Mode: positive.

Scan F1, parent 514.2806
MZ 126.0229 | i 1000 | ion C2H8NO3S+
MZ 159.1172 | i 253 | ion C12H15+
MZ 199.1473 | i 182 | ion C15H19+
MZ 208.0622 | i 167 | ion C10H10NO4+
MZ 213.1617 | i 182
MZ 227.1396 | i 218
MZ 317.2241 | i 196
MZ 335.2330 | i 425
MZ 337.2498 | i 245
MZ 353.2415 | i 235
-> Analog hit: taurohyocholic acid | CC(CCC(=O)NCCS(=O)(=O)O)C1CCC2C3C(O)C(O)C4CC(O)CCC4(C)C3CCC12C | [M+H-H2O]+ | delta +15.9949 | +O. That gives C26H44NO7S+. Treat the relationship as a lead only. RT = 4.6 min

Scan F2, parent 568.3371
MZ 86.0974 | i 57 | ion C5H12N+
MZ 104.1095 | i 243
MZ 119.0879 | i 53
MZ 124.9977 | i 50
MZ 175.0372 | i 39
MZ 184.0721 | i 1000 | ion C9H12O4+•
MZ 195.0047 | i 38
MZ 289.0387 | i 61
MZ 507.2494 | i 103
MZ 508.2419 | i 46
-> The ion is C30H51NO7P+. Class: Glycerophospholipids. RT = 6.4 min

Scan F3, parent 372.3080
MZ 81.0715 | i 306
MZ 95.0864 | i 1000 | ion C7H11+
MZ 105.0721 | i 276
MZ 107.0879 | i 335
MZ 109.1023 | i 695 | ion C8H13+
MZ 119.0858 | i 347 | ion C9H11+
MZ 121.1025 | i 309 | ion C9H13+
MZ 133.1025 | i 313 | ion C10H13+
MZ 135.1181 | i 274 | ion C10H15+
MZ 147.1160 | i 377 | ion C11H15+
-> C21H38O4, [M+NH4]+: MG 18:2 or an isomer (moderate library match). Double-bond position and branching are not determined. RT = 7.9 min

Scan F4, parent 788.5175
MZ 89.0557 | i 60
MZ 133.0850 | i 130
MZ 184.0502 | i 136
MZ 184.0737 | i 1000 | ion C5H15NO4P+
MZ 185.0439 | i 58 | ion C8H9O5+
MZ 185.0729 | i 101
MZ 186.0709 | i 71
MZ 273.9735 | i 56 | ion C8H5NO8P+
MZ 333.1550 | i 57
MZ 647.4786 | i 55 | ion C39H68O5P+
-> Tentative composition C45H75NO8P+. RT = 8.2 min

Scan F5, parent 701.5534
MZ 124.9975 | i 40
MZ 161.1303 | i 35
MZ 177.1159 | i 35
MZ 184.0730 | i 1000 | ion C5H15NO4P+
MZ 185.0763 | i 47
MZ 226.9535 | i 76
MZ 279.1201 | i 42
MZ 333.1929 | i 46 | ion C15H30N2O4P+
MZ 699.4406 | i 110
MZ 701.5576 | i 45 | ion precursor
-> SM 34:2;O2, C39H77N2O6P, [M+H]+; sphingomyelin by its class-specific fragments. RT = 8.7 min

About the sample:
Sample origin: Mus musculus
Acquired on: maXis 4G
Study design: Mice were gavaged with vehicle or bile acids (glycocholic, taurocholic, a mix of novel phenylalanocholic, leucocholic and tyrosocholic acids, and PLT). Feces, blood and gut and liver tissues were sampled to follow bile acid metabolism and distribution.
Material: gallbladder
Treatment: vehicle
Extract: methanol-water (7:3)
Title: Bile acids gavage experiment
MassIVE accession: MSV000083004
